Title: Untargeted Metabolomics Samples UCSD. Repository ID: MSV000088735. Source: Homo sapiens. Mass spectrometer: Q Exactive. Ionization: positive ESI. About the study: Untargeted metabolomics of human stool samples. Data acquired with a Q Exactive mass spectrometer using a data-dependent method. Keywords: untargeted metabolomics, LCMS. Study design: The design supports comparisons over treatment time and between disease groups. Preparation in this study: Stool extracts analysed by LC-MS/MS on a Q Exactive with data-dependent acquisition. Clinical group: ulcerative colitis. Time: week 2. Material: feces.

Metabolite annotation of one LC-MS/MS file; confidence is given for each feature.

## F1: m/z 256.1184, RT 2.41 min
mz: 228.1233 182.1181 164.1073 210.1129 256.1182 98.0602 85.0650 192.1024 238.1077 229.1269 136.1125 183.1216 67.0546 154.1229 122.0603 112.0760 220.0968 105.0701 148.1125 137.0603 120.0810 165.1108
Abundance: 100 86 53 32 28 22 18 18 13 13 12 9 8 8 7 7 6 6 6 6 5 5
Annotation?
The ion is C12H18NO5+.
Annotated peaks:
- m/z 256.1182 C12H18NO5+ (precursor)
- m/z 238.1077 C12H16NO4+ (loss of H2O)
- m/z 228.1233 C11H18NO4+ (loss of CO)
- m/z 220.0968 C12H14NO3+ (loss of 2 H2O)
- m/z 210.1129 C11H16NO3+ (loss of CH2O2)
- m/z 192.1024 C11H14NO2+ (loss of CH2O2 + H2O)
- m/z 182.1181 C10H16NO2+ (loss of C2H2O3)
- m/z 164.1073 C10H14NO+ (loss of C2H4O4)
- m/z 154.1229 C9H16NO+
- m/z 148.1125 C10H14N+
- m/z 137.0603 C8H9O2+
- m/z 136.1125 C9H14N+
- m/z 122.0603 C7H8NO+
- m/z 120.0810 C8H10N+
- m/z 112.0760 C6H10NO+
- m/z 105.0701 C8H9+
- m/z 98.0602 C5H8NO+
- m/z 85.0650 C5H9O+
- m/z 67.0546 C5H7+

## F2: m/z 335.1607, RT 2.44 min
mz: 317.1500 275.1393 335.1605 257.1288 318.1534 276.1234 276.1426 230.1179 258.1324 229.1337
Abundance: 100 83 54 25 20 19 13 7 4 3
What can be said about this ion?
C17H23N2O5+; most likely C17H22N2O5 as [M+H]+. No structure assigned.
Annotated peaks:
- m/z 335.1605 C17H23N2O5+ (precursor)
- m/z 317.1500 C17H21N2O4+ (loss of H2O)
- m/z 276.1234 C15H18NO4+ (loss of C2H5NO)
- m/z 275.1393 C15H19N2O3+ (loss of C2H4O2)
- m/z 257.1288 C15H17N2O2+ (loss of C2H6O3)
- m/z 230.1179 C14H16NO2+

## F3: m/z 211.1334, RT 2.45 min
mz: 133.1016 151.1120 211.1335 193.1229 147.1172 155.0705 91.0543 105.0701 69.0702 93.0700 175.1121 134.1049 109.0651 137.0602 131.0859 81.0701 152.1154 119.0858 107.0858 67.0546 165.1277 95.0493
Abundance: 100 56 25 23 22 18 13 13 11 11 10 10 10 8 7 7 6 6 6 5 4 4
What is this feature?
[M+H]+ of Jasmonic acid (C12H18O3); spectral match. CCC=CCC1C(=O)CCC1CC(=O)O.
Annotated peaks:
- m/z 211.1335 C12H19O3+ (precursor)
- m/z 193.1229 C12H17O2+ (loss of H2O)
- m/z 175.1121 C12H15O+ (loss of 2 H2O)
- m/z 165.1277 C11H17O+ (loss of CH2O2)
- m/z 155.0705 C8H11O3+ (piece *CC1C(=O)CCC1CC(=O)O)
- m/z 151.1120 C10H15O+ (piece *C1CCC(=O)C1CC=CCC)
- m/z 147.1172 C11H15+ (loss of CH2O2 + H2O)
- m/z 137.0602 C8H9O2+ (loss of C4H10O)
- m/z 133.1016 C10H13+ (loss of C2H6O3)
- m/z 131.0859 C10H11+ (loss of C2H8O3)
- m/z 119.0858 C9H11+ (loss of C3H8O3)
- m/z 109.0651 C7H9O+
- m/z 107.0858 C8H11+
- m/z 105.0701 C8H9+
- m/z 95.0493 C6H7O+
- m/z 93.0700 C7H9+
- m/z 91.0543 C7H7+
- m/z 81.0701 C6H9+
- m/z 69.0702 C5H9+ (piece *CC=CCC)
- m/z 67.0546 C5H7+

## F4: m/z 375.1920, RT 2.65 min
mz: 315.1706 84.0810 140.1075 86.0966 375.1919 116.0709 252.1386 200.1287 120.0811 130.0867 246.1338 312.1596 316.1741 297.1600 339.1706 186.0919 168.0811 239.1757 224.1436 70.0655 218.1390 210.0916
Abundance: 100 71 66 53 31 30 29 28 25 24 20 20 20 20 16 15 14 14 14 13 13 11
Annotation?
C20H27N2O5+; most likely C20H26N2O5 as [M+H]+. No structure assigned.
Annotated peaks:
- m/z 375.1919 C20H27N2O5+ (precursor)
- m/z 339.1706 C20H23N2O3+ (loss of 2 H2O)
- m/z 315.1706 C18H23N2O3+ (loss of C2H4O2)
- m/z 312.1596 C19H22NO3+ (loss of CH5NO2)
- m/z 297.1600 C18H21N2O2+ (loss of C2H6O3)
- m/z 252.1386 C17H18NO+
- m/z 246.1338 C11H20NO5+
- m/z 239.1757 C13H23N2O2+
- m/z 224.1436 C16H18N+
- m/z 218.1390 C10H20NO4+
- m/z 210.0916 C14H12NO+
- m/z 200.1287 C10H18NO3+
- m/z 186.0919 C12H12NO+
- m/z 168.0811 C12H10N+
- m/z 140.1075 C8H14NO+
- m/z 130.0867 C6H12NO2+
- m/z 120.0811 C8H10N+
- m/z 116.0709 C5H10NO2+
- m/z 86.0966 C5H12N+
- m/z 84.0810 C5H10N+
- m/z 70.0655 C4H8N+

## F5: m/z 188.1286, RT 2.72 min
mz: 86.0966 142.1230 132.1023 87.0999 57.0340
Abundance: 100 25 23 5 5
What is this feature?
C9H18NO3+; most likely C9H17NO3 as [M+H]+. No structure assigned. Likely class: Carboxylic acids and derivatives.
Chance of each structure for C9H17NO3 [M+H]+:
- 4-methyl-2-(propanoylamino)pentanoic acid, CCC(=O)NC(CC(C)C)C(=O)O (0.22)
- not listed (0.78)
Annotated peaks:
- m/z 142.1230 C8H16NO+ (loss of CH2O2)
- m/z 132.1023 C6H14NO2+ (loss of C3H4O)
- m/z 86.0966 C5H12N+
- m/z 57.0340 C3H5O+

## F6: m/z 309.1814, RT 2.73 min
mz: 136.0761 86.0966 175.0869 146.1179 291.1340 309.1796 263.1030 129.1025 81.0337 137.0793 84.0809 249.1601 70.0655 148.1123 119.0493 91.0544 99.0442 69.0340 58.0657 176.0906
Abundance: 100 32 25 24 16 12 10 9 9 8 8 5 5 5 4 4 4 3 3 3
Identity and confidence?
C16H25N2O4+; most likely C16H24N2O4 as [M+H]+. No structure assigned. Likely class: Carboxylic acids and derivatives.
Chance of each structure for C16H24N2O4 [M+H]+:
- COC(=O)C(CC(C)C)NC(=O)C(N)Cc1ccc(O)cc1 (in silico) (0.07)
- CCC(C)C(NC(=O)C(N)Cc1ccc(O)cc1)C(=O)OC (in silico) (0.04)
- not listed (0.89)
Annotated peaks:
- m/z 309.1796 C16H25N2O4+ (precursor)
- m/z 249.1601 C14H21N2O2+ (loss of C2H4O2)
- m/z 175.0869 C10H11N2O+
- m/z 148.1123 C10H14N+
- m/z 146.1179 C7H16NO2+
- m/z 136.0761 C8H10NO+
- m/z 129.1025 C6H13N2O+
- m/z 119.0493 C8H7O+
- m/z 91.0544 C7H7+
- m/z 86.0966 C5H12N+
- m/z 84.0809 C5H10N+
- m/z 81.0337 C5H5O+
- m/z 70.0655 C4H8N+

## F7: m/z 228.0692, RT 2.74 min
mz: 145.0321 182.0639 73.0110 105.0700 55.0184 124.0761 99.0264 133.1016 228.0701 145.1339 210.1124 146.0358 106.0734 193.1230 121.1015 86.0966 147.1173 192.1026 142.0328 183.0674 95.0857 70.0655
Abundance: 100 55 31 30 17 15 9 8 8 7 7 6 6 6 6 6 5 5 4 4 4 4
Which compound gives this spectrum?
C10H14NO3S+; most likely C10H13NO3S as [M+H]+. No structure assigned.
Chance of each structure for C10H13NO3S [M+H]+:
- C=CCSCC(NC(=O)C#CC)C(=O)O (in silico) (0.11)
- not listed (0.89)
Annotated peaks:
- m/z 228.0701 C10H14NO3S+ (precursor)
- m/z 182.0639 C9H12NOS+ (loss of CH2O2)
- m/z 145.0321 C6H9O2S+ (loss of C4H5NO)
- m/z 142.0328 C6H8NOS+ (loss of C4H6O2)
- m/z 133.1016 C10H13+ (loss of HNO3S)
- m/z 124.0761 C7H10NO+
- m/z 121.1015 C9H13+
- m/z 105.0700 C8H9+
- m/z 99.0264 C5H7S+
- m/z 95.0857 C7H11+
- m/z 73.0110 C3H5S+
- m/z 70.0655 C4H8N+
- m/z 55.0184 C3H3O+

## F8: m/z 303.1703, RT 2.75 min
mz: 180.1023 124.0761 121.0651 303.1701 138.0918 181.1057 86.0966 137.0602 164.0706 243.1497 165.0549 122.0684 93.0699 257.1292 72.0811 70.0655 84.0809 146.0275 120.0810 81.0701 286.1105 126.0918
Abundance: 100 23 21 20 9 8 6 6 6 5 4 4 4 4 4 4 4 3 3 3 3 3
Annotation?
C17H23N2O3+; most likely C17H22N2O3 as [M+H]+. No structure assigned.
Annotated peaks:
- m/z 303.1701 C17H23N2O3+ (precursor)
- m/z 243.1497 C15H19N2O+ (loss of C2H4O2)
- m/z 180.1023 C10H14NO2+
- m/z 165.0549 C9H9O3+
- m/z 164.0706 C9H10NO2+
- m/z 138.0918 C8H12NO+
- m/z 137.0602 C8H9O2+
- m/z 124.0761 C7H10NO+
- m/z 121.0651 C8H9O+
- m/z 93.0699 C7H9+
- m/z 86.0966 C5H12N+

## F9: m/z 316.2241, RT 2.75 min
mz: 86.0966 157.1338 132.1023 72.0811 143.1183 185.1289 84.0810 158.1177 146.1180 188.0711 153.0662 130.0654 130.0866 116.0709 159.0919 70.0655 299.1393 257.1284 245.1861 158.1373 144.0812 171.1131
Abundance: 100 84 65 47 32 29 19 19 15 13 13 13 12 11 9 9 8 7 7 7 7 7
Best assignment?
C15H30N3O4+; most likely C15H29N3O4 as [M+H]+. No structure assigned.
Annotated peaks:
- m/z 245.1861 C12H25N2O3+ (loss of C3H5NO)
- m/z 185.1289 C9H17N2O2+
- m/z 171.1131 C8H15N2O2+
- m/z 159.0919 C10H11N2+
- m/z 158.1177 C8H16NO2+
- m/z 157.1338 C8H17N2O+
- m/z 153.0662 C7H9N2O2+
- m/z 146.1180 C7H16NO2+
- m/z 144.0812 C10H10N+
- m/z 143.1183 C7H15N2O+
- m/z 132.1023 C6H14NO2+
- m/z 130.0866 C6H12NO2+
- m/z 130.0654 C9H8N+
- m/z 116.0709 C5H10NO2+
- m/z 86.0966 C5H12N+
- m/z 84.0810 C5H10N+
- m/z 72.0811 C4H10N+
- m/z 70.0655 C4H8N+

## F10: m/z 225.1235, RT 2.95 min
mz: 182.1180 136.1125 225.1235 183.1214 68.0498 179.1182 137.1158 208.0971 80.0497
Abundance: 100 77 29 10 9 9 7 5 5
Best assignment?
C11H17N2O3+; most likely C11H16N2O3 as [M+H]+. No structure assigned. Likely class: Carboxylic acids and derivatives.
Annotated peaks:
- m/z 225.1235 C11H17N2O3+ (precursor)
- m/z 208.0971 C11H14NO3+ (loss of NH3)
- m/z 182.1180 C10H16NO2+ (loss of HNCO)
- m/z 179.1182 C10H15N2O+ (loss of CH2O2)
- m/z 136.1125 C9H14N+ (loss of C2H3NO3)
- m/z 80.0497 C5H6N+
- m/z 68.0498 C4H6N+

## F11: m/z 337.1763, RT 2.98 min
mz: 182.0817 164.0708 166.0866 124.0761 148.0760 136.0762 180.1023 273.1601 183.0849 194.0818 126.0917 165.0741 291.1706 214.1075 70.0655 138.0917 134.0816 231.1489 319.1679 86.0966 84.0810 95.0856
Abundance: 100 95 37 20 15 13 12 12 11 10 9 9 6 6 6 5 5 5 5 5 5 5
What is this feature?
Tentative composition C17H25N2O5+.
Annotated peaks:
- m/z 291.1706 C16H23N2O3+ (loss of CH2O2)
- m/z 273.1601 C16H21N2O2+ (loss of CH2O2 + H2O)
- m/z 231.1489 C14H19N2O+
- m/z 214.1075 C10H16NO4+
- m/z 194.0818 C10H12NO3+
- m/z 182.0817 C9H12NO3+
- m/z 180.1023 C10H14NO2+
- m/z 166.0866 C9H12NO2+
- m/z 164.0708 C9H10NO2+
- m/z 148.0760 C9H10NO+
- m/z 138.0917 C8H12NO+
- m/z 136.0762 C8H10NO+
- m/z 134.0816 C5H12NO3+
- m/z 126.0917 C7H12NO+
- m/z 124.0761 C7H10NO+
- m/z 95.0856 C7H11+
- m/z 86.0966 C5H12N+
- m/z 84.0810 C5H10N+
- m/z 70.0655 C4H8N+

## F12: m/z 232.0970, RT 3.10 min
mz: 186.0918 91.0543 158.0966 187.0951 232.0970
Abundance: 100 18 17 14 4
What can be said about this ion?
C13H14NO3+; most likely C13H13NO3 as [M+H]+. No structure assigned.
Annotated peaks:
- m/z 232.0970 C13H14NO3+ (precursor)
- m/z 186.0918 C12H12NO+ (loss of CH2O2)
- m/z 158.0966 C11H12N+ (loss of C2H2O3)
- m/z 91.0543 C7H7+

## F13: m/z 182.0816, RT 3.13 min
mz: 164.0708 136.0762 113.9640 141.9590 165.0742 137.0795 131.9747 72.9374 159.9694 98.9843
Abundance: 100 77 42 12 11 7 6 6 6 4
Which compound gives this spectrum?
C9H12NO3+; most likely C9H11NO3 as [M+H]+. No structure assigned.
Annotated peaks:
- m/z 164.0708 C9H10NO2+ (loss of H2O)
- m/z 136.0762 C8H10NO+ (loss of CH2O2)

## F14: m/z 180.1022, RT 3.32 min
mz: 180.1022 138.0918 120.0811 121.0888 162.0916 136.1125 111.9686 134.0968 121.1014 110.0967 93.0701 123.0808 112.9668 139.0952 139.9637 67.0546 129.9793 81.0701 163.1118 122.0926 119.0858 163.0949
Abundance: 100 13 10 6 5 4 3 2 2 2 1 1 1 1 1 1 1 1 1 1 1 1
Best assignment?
The ion is C10H14NO2+.
Annotated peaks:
- m/z 180.1022 C10H14NO2+ (precursor)
- m/z 162.0916 C10H12NO+ (loss of H2O)
- m/z 138.0918 C8H12NO+ (loss of C2H2O)
- m/z 136.1125 C9H14N+ (loss of CO2)
- m/z 134.0968 C9H12N+ (loss of CH2O2)
- m/z 123.0808 C8H11O+ (loss of C2H3NO)
- m/z 121.1014 C9H13+ (loss of CHNO2)
- m/z 121.0888 C8H11N+•
- m/z 120.0811 C8H10N+ (loss of C2H4O2)
- m/z 119.0858 C9H11+ (loss of CH3NO2)
- m/z 110.0967 C7H12N+ (loss of C3H2O2)
- m/z 93.0701 C7H9+ (loss of C3H5NO2)
- m/z 81.0701 C6H9+ (loss of C4H5NO2)
- m/z 67.0546 C5H7+

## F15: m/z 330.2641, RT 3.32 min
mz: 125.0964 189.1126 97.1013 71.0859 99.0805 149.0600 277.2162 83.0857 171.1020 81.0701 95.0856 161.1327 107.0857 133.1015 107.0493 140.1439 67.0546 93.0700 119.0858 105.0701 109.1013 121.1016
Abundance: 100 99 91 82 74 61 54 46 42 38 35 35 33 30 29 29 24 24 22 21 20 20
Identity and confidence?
The ion is C18H36NO4+.
Annotated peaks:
- m/z 277.2162 C18H29O2+ (loss of 2 H2O + NH3)
- m/z 189.1126 C9H17O4+
- m/z 171.1020 C9H15O3+
- m/z 161.1327 C12H17+
- m/z 149.0600 C9H9O2+
- m/z 133.1015 C10H13+
- m/z 125.0964 C8H13O+
- m/z 121.1016 C9H13+
- m/z 119.0858 C9H11+
- m/z 109.1013 C8H13+
- m/z 107.0857 C8H11+
- m/z 107.0493 C7H7O+
- m/z 105.0701 C8H9+
- m/z 99.0805 C6H11O+
- m/z 97.1013 C7H13+
- m/z 95.0856 C7H11+
- m/z 93.0700 C7H9+
- m/z 83.0857 C6H11+
- m/z 81.0701 C6H9+
- m/z 71.0859 C5H11+
- m/z 67.0546 C5H7+

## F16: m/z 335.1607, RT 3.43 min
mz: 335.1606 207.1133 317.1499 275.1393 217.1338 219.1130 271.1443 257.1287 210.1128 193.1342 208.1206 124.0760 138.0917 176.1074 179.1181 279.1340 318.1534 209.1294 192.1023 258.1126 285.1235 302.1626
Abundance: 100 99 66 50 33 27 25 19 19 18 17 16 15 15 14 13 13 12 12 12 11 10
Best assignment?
C17H23N2O5+; most likely C17H22N2O5 as [M+H]+. No structure assigned.
Annotated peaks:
- m/z 335.1606 C17H23N2O5+ (precursor)
- m/z 317.1499 C17H21N2O4+ (loss of H2O)
- m/z 285.1235 C16H17N2O3+ (loss of CH6O2)
- m/z 279.1340 C14H19N2O4+ (loss of C3H4O)
- m/z 275.1393 C15H19N2O3+ (loss of C2H4O2)
- m/z 271.1443 C16H19N2O2+ (loss of CH2O2 + H2O)
- m/z 258.1126 C15H16NO3+ (loss of C2H7NO2)
- m/z 257.1287 C15H17N2O2+ (loss of C2H6O3)
- m/z 219.1130 C12H15N2O2+
- m/z 217.1338 C13H17N2O+
- m/z 210.1128 C11H16NO3+
- m/z 209.1294 C11H17N2O2+
- m/z 208.1206 C11H16N2O2+•
- m/z 207.1133 C11H15N2O2+
- m/z 193.1342 C11H17N2O+
- m/z 192.1023 C11H14NO2+
- m/z 179.1181 C10H15N2O+
- m/z 176.1074 C11H14NO+
- m/z 138.0917 C8H12NO+
- m/z 124.0760 C7H10NO+

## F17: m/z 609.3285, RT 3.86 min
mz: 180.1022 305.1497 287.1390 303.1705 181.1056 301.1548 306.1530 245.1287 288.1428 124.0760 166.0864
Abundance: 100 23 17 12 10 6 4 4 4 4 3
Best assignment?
The ion is C33H45N4O7+. Likely class: Tetrapyrroles and derivatives.
Annotated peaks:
- m/z 305.1497 C16H21N2O4+
- m/z 303.1705 C17H23N2O3+
- m/z 301.1548 C17H21N2O3+
- m/z 287.1390 C16H19N2O3+
- m/z 180.1022 C10H14NO2+

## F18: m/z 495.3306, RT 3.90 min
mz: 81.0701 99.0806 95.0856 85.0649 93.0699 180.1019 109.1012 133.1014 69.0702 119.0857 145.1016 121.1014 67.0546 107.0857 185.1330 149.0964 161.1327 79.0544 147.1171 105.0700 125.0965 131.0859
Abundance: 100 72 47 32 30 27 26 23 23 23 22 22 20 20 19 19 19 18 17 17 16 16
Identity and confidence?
The ion is C28H47O7+.
Chance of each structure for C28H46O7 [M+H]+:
- Pladienolide A, CCC(O)C(C)C1OC1CC(C)C=CC=C(C)C1OC(=O)CC(O)CCC(C)(O)C(O)C=CC1C (0.10)
- CCC(O)C(C)C1OC1CC(C)C=CC=CC1OC(=O)C(C)C(O)CCC(C)(O)C(O)C=CC1C (0.07)
- CCC(O)C(C)C1OC1CC(C)(O)C=CC=C(C)C1OC(=O)CC(O)CCC(C)(O)CC=CC1C (0.04)
- CCC(O)C(C)C1OC1CC(C)C=CC=C(C)C1OC(=O)CC(O)CCC(C)(O)CCC(=O)C1C (0.03)
- not listed (0.76)
Annotated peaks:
- m/z 185.1330 C14H17+
- m/z 161.1327 C12H17+
- m/z 149.0964 C10H13O+
- m/z 147.1171 C11H15+
- m/z 145.1016 C11H13+
- m/z 133.1014 C10H13+
- m/z 131.0859 C10H11+
- m/z 125.0965 C8H13O+
- m/z 121.1014 C9H13+
- m/z 119.0857 C9H11+
- m/z 109.1012 C8H13+
- m/z 107.0857 C8H11+
- m/z 105.0700 C8H9+
- m/z 99.0806 C6H11O+
- m/z 95.0856 C7H11+
- m/z 93.0699 C7H9+
- m/z 85.0649 C5H9O+
- m/z 81.0701 C6H9+
- m/z 79.0544 C6H7+
- m/z 69.0702 C5H9+
- m/z 67.0546 C5H7+

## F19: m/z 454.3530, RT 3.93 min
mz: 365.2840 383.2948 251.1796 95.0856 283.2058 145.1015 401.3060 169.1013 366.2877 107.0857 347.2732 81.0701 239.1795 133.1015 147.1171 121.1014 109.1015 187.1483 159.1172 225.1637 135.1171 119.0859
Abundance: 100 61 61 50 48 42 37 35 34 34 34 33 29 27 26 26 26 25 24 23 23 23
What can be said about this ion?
C26H48NO5+; most likely C26H44O5 as [M+NH4]+. No structure assigned. Likely class: Steroids and steroid derivatives.
Annotated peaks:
- m/z 401.3060 C26H41O3+ (loss of 2 H2O + NH3)
- m/z 383.2948 C26H39O2+ (loss of H9NO3)
- m/z 365.2840 C26H37O+ (loss of H11NO4)
- m/z 239.1795 C18H23+
- m/z 225.1637 C17H21+
- m/z 187.1483 C14H19+
- m/z 169.1013 C13H13+
- m/z 159.1172 C12H15+
- m/z 147.1171 C11H15+
- m/z 145.1015 C11H13+
- m/z 135.1171 C10H15+
- m/z 133.1015 C10H13+
- m/z 121.1014 C9H13+
- m/z 119.0859 C9H11+
- m/z 109.1015 C8H13+
- m/z 107.0857 C8H11+
- m/z 95.0856 C7H11+
- m/z 81.0701 C6H9+

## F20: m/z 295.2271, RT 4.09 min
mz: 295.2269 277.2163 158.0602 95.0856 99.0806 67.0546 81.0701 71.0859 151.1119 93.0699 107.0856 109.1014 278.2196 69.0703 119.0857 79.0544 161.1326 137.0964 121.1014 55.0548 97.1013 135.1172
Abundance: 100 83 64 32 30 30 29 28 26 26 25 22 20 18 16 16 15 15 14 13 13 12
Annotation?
C18H31O3+; most likely C18H30O3 as [M+H]+. No structure assigned.
Annotated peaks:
- m/z 295.2269 C18H31O3+ (precursor)
- m/z 277.2163 C18H29O2+ (loss of H2O)
- m/z 161.1326 C12H17+
- m/z 151.1119 C10H15O+
- m/z 137.0964 C9H13O+
- m/z 135.1172 C10H15+
- m/z 121.1014 C9H13+
- m/z 119.0857 C9H11+
- m/z 109.1014 C8H13+
- m/z 107.0856 C8H11+
- m/z 99.0806 C6H11O+
- m/z 97.1013 C7H13+
- m/z 95.0856 C7H11+
- m/z 93.0699 C7H9+
- m/z 81.0701 C6H9+
- m/z 79.0544 C6H7+
- m/z 71.0859 C5H11+
- m/z 69.0703 C5H9+
- m/z 67.0546 C5H7+
- m/z 55.0548 C4H7+

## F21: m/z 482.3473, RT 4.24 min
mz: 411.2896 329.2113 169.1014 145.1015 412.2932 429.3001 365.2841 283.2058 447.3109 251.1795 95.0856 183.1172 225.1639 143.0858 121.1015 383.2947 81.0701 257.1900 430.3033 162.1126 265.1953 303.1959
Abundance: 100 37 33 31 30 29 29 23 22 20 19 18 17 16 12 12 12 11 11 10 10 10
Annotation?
C27H48NO6+; most likely C27H44O6 as [M+NH4]+. No structure assigned. Likely class: Steroids and steroid derivatives.
Chance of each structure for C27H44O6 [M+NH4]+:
- Ecdysone, CC(C(O)CCC(C)(C)O)C1CCC2(O)C3=CC(=O)C4CC(O)C(O)CC4(C)C3CCC12C (0.15)
- Ponasterone A, CC(C)CCC(O)C(C)(O)C1CCC2(O)C3=CC(=O)C4CC(O)C(O)CC4(C)C3CCC12C (0.08)
- CC(=CCCC(C)C1CCC2C3C(O)CC4CC(O)CC(O)C4(C)C3CC(O)C12C)C(=O)O (0.03)
- not listed (0.74)
Annotated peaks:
- m/z 447.3109 C27H43O5+ (loss of H2O + NH3)
- m/z 429.3001 C27H41O4+ (loss of 2 H2O + NH3)
- m/z 411.2896 C27H39O3+ (loss of H9NO3)
- m/z 383.2947 C26H39O2+ (loss of CH9NO4)
- m/z 365.2841 C26H37O+
- m/z 265.1953 C20H25+
- m/z 257.1900 C18H25O+
- m/z 251.1795 C19H23+
- m/z 225.1639 C17H21+
- m/z 183.1172 C14H15+
- m/z 169.1014 C13H13+
- m/z 162.1126 C7H16NO3+
- m/z 145.1015 C11H13+
- m/z 143.0858 C11H11+
- m/z 121.1015 C9H13+
- m/z 95.0856 C7H11+
- m/z 81.0701 C6H9+

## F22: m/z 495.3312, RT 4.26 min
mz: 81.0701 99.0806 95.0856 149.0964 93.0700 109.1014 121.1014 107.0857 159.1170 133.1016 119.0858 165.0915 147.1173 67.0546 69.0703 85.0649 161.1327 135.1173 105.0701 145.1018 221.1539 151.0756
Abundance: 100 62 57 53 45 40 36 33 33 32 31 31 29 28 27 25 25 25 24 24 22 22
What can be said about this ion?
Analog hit: carbenoxolone | CC1(C(=O)O)CCC2(C)CCC3(C)C(=CC(=O)C4C5(C)CCC(OC(=O)CCC(=O)O)C(C)(C)C5CCC43C)C2C1 | [M+H]+ | delta -76.0313 | -C6H4. Likely C28H46O7, observed as [M+H]+. The scaffold is a hypothesis.
Annotated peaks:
- m/z 161.1327 C12H17+
- m/z 159.1170 C12H15+
- m/z 149.0964 C10H13O+
- m/z 147.1173 C11H15+
- m/z 145.1018 C11H13+
- m/z 135.1173 C10H15+
- m/z 133.1016 C10H13+
- m/z 121.1014 C9H13+
- m/z 119.0858 C9H11+
- m/z 109.1014 C8H13+
- m/z 107.0857 C8H11+
- m/z 105.0701 C8H9+
- m/z 99.0806 C6H11O+
- m/z 95.0856 C7H11+
- m/z 93.0700 C7H9+
- m/z 85.0649 C5H9O+
- m/z 81.0701 C6H9+
- m/z 69.0703 C5H9+
- m/z 67.0546 C5H7+

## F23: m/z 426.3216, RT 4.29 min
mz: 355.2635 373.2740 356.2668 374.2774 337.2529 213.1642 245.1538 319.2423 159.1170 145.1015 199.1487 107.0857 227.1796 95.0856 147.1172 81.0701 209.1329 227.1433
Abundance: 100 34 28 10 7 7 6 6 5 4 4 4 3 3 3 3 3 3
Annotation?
[M+NH4]+, C24H40O5, CC(CCC(=O)O)C1CCC2C3C(O)CC4CC(O)CCC4(C)C3CC(O)C12C, cholic acid [level 2].
Annotated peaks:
- m/z 373.2740 C24H37O3+ (loss of 2 H2O + NH3)
- m/z 355.2635 C24H35O2+ (loss of H9NO3)
- m/z 337.2529 C24H33O+ (loss of H11NO4)
- m/z 227.1796 C17H23+
- m/z 227.1433 C16H19O+
- m/z 213.1642 C16H21+
- m/z 209.1329 C16H17+
- m/z 199.1487 C15H19+
- m/z 159.1170 C12H15+
- m/z 147.1172 C11H15+
- m/z 145.1015 C11H13+
- m/z 107.0857 C8H11+
- m/z 95.0856 C7H11+
- m/z 81.0701 C6H9+

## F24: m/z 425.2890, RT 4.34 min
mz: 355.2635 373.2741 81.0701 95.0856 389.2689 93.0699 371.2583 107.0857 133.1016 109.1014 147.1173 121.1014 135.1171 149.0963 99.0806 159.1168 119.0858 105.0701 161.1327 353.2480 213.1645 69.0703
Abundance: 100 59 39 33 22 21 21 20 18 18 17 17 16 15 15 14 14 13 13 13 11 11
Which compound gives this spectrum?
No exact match. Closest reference: cholic acid, CC(CCC(=O)O)C1CCC2C3C(O)CC4CC(O)CCC4(C)C3CC(O)C12C ([M+H-H2O]+ 391.2843), shifted by +34.0055 (+H2O2). Ion formula C24H41O6+. Treat the relationship as a lead only.
Annotated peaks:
- m/z 389.2689 C24H37O4+ (loss of 2 H2O)
- m/z 371.2583 C24H35O3+ (loss of 3 H2O)
- m/z 213.1645 C16H21+
- m/z 161.1327 C12H17+
- m/z 159.1168 C12H15+
- m/z 147.1173 C11H15+
- m/z 135.1171 C10H15+
- m/z 133.1016 C10H13+
- m/z 121.1014 C9H13+
- m/z 119.0858 C9H11+
- m/z 109.1014 C8H13+
- m/z 107.0857 C8H11+
- m/z 105.0701 C8H9+
- m/z 95.0856 C7H11+
- m/z 93.0699 C7H9+
- m/z 81.0701 C6H9+
- m/z 69.0703 C5H9+

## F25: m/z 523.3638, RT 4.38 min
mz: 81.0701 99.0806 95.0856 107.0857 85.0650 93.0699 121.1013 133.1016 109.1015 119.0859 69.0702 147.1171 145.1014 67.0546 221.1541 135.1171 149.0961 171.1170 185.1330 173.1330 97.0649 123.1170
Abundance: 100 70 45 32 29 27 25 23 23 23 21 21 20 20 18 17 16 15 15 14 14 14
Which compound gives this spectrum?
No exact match. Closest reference: 2alpha,3beta,12alpha,21,24(R),25-Hexahydroxylanost-8-ene, CC(C)(O)C(O)CCC(CO)C1CCC2(C)C3=C(CC(O)C12C)C1(C)CC(O)C(O)C(C)(C)C1CC3 ([M+H]+ 509.3837), shifted by +13.9793 (+O -H2). Formula C30H50O7, [M+H]+. Likely change: CH2 oxidized to a carbonyl. The formula is firmer than the structure.
Annotated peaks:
- m/z 185.1330 C14H17+
- m/z 173.1330 C13H17+
- m/z 171.1170 C13H15+
- m/z 149.0961 C10H13O+
- m/z 147.1171 C11H15+
- m/z 145.1014 C11H13+
- m/z 135.1171 C10H15+
- m/z 133.1016 C10H13+
- m/z 123.1170 C9H15+
- m/z 121.1013 C9H13+
- m/z 119.0859 C9H11+
- m/z 109.1015 C8H13+
- m/z 107.0857 C8H11+
- m/z 97.0649 C6H9O+
- m/z 95.0856 C7H11+
- m/z 93.0699 C7H9+
- m/z 85.0650 C5H9O+
- m/z 81.0701 C6H9+
- m/z 69.0702 C5H9+
- m/z 67.0546 C5H7+
